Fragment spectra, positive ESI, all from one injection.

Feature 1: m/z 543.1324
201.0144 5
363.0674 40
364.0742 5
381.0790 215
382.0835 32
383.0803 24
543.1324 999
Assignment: Likely formula C21H28O15 ([M+Na]+, ion C21H28NaO15+). Retention time: 0.2 min.
Peak assignments: 381.0790: C15H18NaO10+ | 383.0803: C11H20NaO13+ | 543.1324: precursor

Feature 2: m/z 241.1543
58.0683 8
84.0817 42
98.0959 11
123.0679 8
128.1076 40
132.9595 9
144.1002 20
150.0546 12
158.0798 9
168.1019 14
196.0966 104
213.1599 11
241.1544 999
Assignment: Composition C12H21N2O3+; not identified further. Retention time: 0.3 min.
Peak assignments: 84.0817: C5H10N+ | 98.0959: C6H12N+ | 128.1076: C7H14NO+ | 168.1019: C9H14NO2+ (loss of C3H7NO) | 196.0966: C10H14NO3+ (loss of C2H7N) | 213.1599: C11H21N2O2+ (loss of CO) | 241.1544: precursor

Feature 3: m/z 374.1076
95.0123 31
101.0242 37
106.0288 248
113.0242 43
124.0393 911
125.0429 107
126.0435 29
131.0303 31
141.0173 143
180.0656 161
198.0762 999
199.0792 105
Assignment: Likely formula C15H19NO10 ([M+H]+, ion C15H20NO10+). Retention time: 0.5 min.
Ranked candidates for C15H19NO10 [M+H]+: O=C(OCC(O)COC1OC(C(=O)O)C(O)C(O)C1O)c1cccnc1 (in silico): 15% | O=C(OCC(CO)OC1OC(C(=O)O)C(O)C(O)C1O)c1cccnc1 (in silico): 6% | not listed: 79%
Peak assignments: 106.0288: C6H4NO+ | 113.0242: C5H5O3+ | 124.0393: C6H6NO2+ | 180.0656: C9H10NO3+ | 198.0762: C9H12NO4+

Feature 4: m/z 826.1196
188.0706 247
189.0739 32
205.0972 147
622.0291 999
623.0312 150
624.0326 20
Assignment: No annotation. Retention time: 1.0 min.

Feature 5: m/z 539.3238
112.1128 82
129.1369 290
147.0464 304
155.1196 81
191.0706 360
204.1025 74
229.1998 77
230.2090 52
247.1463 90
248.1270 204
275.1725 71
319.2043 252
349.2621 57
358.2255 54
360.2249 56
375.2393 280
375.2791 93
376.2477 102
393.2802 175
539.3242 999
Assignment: Likely formula C30H42N4O5 ([M+H]+, ion C30H43N4O5+). Retention time: 3.5 min.
Ranked candidates for C30H42N4O5 [M+H]+: COc1ccc(C=CC(=O)N2CCCCNCCCNC(c3ccc(O)cc3)CC(=O)NCCC2)cc1OC (in silico): 13% | not listed: 87%
Peak assignments: 112.1128: C7H14N+ | 191.0706: C11H11O3+ | 204.1025: C12H14NO2+ | 248.1270: C12H16N4O2+• | 275.1725: C11H23N4O4+ | 319.2043: C21H25N3+• | 349.2621: C21H35NO3+• | 358.2255: C21H30N2O3+• | 375.2393: C20H31N4O3+ | 375.2791: C26H35N2+ | 393.2802: C27H37O2+ | 539.3242: precursor

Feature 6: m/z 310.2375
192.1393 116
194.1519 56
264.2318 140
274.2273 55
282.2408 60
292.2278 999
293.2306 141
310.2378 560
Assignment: Composition C18H32NO3+; not identified further. Retention time: 4.6 min.
Peak assignments: 192.1393: C12H18NO+ | 264.2318: C17H30NO+ (loss of CH2O2) | 292.2278: C18H30NO2+ (loss of H2O) | 310.2378: precursor

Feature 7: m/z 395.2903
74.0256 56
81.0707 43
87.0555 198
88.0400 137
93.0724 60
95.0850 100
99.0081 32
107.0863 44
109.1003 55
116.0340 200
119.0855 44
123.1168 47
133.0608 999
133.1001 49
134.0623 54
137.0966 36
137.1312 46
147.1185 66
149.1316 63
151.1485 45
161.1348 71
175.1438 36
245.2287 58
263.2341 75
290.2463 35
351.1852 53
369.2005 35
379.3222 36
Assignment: Level 3: C22H38N2O4 | [M+H]+ | FA 18:2 amide of asparagine or isomer. Retention time: 7.2 min.
Peak assignments: 81.0707: C6H9+ | 87.0555: C3H7N2O+ | 88.0400: C3H6NO2+ | 95.0850: C7H11+ | 99.0081: C4H3O3+ | 107.0863: C8H11+ | 116.0340: C4H6NO3+ | 119.0855: C9H11+ | 123.1168: C9H15+ | 133.0608: C4H9N2O3+ | 137.0966: C9H13O+ | 263.2341: C13H31N2O3+

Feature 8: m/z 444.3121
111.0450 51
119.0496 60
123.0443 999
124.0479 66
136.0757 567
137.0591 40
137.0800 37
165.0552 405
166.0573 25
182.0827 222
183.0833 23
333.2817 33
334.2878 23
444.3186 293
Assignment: [M+H]+ of C27H41NO4. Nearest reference: FA 18:2 amide of tyrosine; the fit is partial. Retention time: 7.8 min.
Peak assignments: 119.0496: C8H7O+ | 123.0443: C7H7O2+ | 136.0757: C8H10NO+ | 165.0552: C9H9O3+

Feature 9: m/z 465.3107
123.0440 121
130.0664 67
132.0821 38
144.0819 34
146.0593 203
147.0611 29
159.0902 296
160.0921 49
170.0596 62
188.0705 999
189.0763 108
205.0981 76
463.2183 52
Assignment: C29H40N2O3, seen as [M+H]+: FA 18:3 amide of tryptophan. Retention time: 8.0 min.
Peak assignments: 144.0819: C10H10N+ | 146.0593: C9H8NO+ | 170.0596: C11H8NO+ | 188.0705: C11H10NO2+ | 205.0981: C11H13N2O2+

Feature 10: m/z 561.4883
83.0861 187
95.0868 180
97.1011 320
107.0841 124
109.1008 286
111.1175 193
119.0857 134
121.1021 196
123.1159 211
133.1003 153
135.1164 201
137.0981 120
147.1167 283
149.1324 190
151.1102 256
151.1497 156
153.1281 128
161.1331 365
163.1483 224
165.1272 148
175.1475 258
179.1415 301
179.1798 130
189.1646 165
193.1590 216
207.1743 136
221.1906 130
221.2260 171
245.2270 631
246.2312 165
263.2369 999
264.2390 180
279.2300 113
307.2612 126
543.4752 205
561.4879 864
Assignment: Composition C36H65O4+; not identified further. Retention time: 8.6 min.
Peak assignments: 83.0861: C6H11+ | 97.1011: C7H13+ | 109.1008: C8H13+ | 111.1175: C8H15+ | 119.0857: C9H11+ | 121.1021: C9H13+ | 135.1164: C10H15+ | 147.1167: C11H15+ | 149.1324: C11H17+ | 153.1281: C10H17O+ | 161.1331: C12H17+ | 163.1483: C12H19+ | 165.1272: C11H17O+ | 175.1475: C13H19+ | 179.1798: C13H23+ | 189.1646: C14H21+ | 193.1590: C13H21O+ | 207.1743: C14H23O+ | 221.1906: C15H25O+ | 221.2260: C16H29+ | 245.2270: C18H29+ | 263.2369: C18H31O+ | 561.4879: precursor

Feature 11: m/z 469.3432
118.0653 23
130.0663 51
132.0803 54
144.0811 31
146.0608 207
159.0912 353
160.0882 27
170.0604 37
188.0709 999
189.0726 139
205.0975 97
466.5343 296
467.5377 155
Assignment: Likely formula C29H44N2O3 ([M+H]+, ion C29H45N2O3+). Retention time: 8.8 min.
Peak assignments: 132.0803: C9H10N+ | 146.0608: C9H8NO+ | 159.0912: C10H11N2+ | 188.0709: C11H10NO2+ | 205.0975: C11H13N2O2+

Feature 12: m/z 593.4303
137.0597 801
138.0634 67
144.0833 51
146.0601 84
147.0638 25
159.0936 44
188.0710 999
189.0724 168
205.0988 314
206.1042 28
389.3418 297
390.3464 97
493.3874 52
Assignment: Unknown. Retention time: 8.8 min.

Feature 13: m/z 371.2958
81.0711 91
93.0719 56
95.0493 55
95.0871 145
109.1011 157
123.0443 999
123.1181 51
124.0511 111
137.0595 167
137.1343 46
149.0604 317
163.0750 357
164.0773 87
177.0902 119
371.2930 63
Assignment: Composition C25H39O2+; not identified further. Retention time: 8.9 min.
Ranked candidates for C25H38O2 [M+H]+: 5-[(8Z,11Z,14Z)-nonadeca-8,11,14-trienyl]benzene-1,3-diol, CCCCC=CCC=CCC=CCCCCCCCc1cc(O)cc(O)c1: 45% | not listed: 55%
Peak assignments: 95.0493: C6H7O+ | 109.1011: C8H13+ | 123.0443: C7H7O2+ | 124.0511: C7H8O2+• | 137.0595: C8H9O2+ | 149.0604: C9H9O2+ | 163.0750: C10H11O2+ | 371.2930: precursor

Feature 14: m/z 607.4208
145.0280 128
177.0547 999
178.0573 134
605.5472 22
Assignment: Composition C35H59O8+; not identified further. Class: Cinnamic acids and derivatives. Retention time: 9.4 min.
Peak assignments: 145.0280: C9H5O2+ | 177.0547: C10H9O3+

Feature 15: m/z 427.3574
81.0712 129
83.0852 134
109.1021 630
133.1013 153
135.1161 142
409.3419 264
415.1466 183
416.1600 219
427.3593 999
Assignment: Composition C29H47O2+; not identified further. Retention time: 9.8 min.
Ranked candidates for C29H46O2 [M+H]+: CC1(C)CCC2(C)CCC3=C(C(=O)CC4C3(C)CCC3C(C)(C)C(O)CCC43C)C2C1: 9% | CC(CC=CC(C)(C)O)C1CCC2C3C=CC45OCC3(CCC12C)C4CCCC5(C)C: 5% | CC(C)C(=O)CCC(C)C1CCC2(C)C3=C(CCC12C)C1(C)CCC(=O)C(C)C1CC3: 5% | CC(C)=CCC(O)C(C)C1CCC2(C)C3=C(CCC12C)C1(C)CCC(=O)C(C)C1CC3: 4% | not listed: 77%
Peak assignments: 83.0852: C6H11+ | 109.1021: C8H13+ | 133.1013: C10H13+ | 135.1161: C10H15+ | 427.3593: precursor

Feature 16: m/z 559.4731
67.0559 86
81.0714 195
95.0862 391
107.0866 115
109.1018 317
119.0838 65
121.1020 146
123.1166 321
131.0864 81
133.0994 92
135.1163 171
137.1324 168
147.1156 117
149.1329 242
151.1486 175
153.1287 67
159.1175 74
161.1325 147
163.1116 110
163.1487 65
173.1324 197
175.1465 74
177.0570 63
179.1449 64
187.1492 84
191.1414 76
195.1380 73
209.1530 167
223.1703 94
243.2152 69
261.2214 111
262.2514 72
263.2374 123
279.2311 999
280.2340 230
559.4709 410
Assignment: Composition C36H63O4+; not identified further. Class: Fatty Acyls. Retention time: 10.3 min.
Peak assignments: 95.0862: C7H11+ | 107.0866: C8H11+ | 109.1018: C8H13+ | 121.1020: C9H13+ | 123.1166: C9H15+ | 131.0864: C10H11+ | 135.1163: C10H15+ | 137.1324: C10H17+ | 149.1329: C11H17+ | 151.1486: C11H19+ | 159.1175: C12H15+ | 161.1325: C12H17+ | 163.1116: C11H15O+ | 163.1487: C12H19+ | 173.1324: C13H17+ | 187.1492: C14H19+ | 195.1380: C12H19O2+ | 209.1530: C13H21O2+ | 223.1703: C14H23O2+ | 261.2214: C18H29O+ | 263.2374: C18H31O+ | 279.2311: C18H31O2+ | 559.4709: precursor

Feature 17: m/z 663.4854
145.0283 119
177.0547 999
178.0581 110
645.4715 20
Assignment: Composition C39H67O8+; not identified further. Retention time: 10.4 min.
Peak assignments: 145.0283: C9H5O2+ | 177.0547: C10H9O3+

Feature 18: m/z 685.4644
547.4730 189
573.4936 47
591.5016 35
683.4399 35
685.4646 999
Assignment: Likely formula C39H66O8 ([M+Na]+, ion C39H66NaO8+). This ion alone may not settle the call. Retention time: 10.4 min.

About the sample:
Source given for the study: food metagenome
Instrument: maXis
Study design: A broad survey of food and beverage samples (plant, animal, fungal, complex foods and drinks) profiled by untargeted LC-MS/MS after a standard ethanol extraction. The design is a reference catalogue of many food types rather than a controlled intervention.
Setting: solid material, frozen
Food category: food_source_plant
Method: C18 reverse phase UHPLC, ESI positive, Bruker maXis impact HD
Extract: ethanol-water (19:1)
Material: Wheat_bran_unprocessed
Data set: GFOP - Food - Beverage - Data set 1
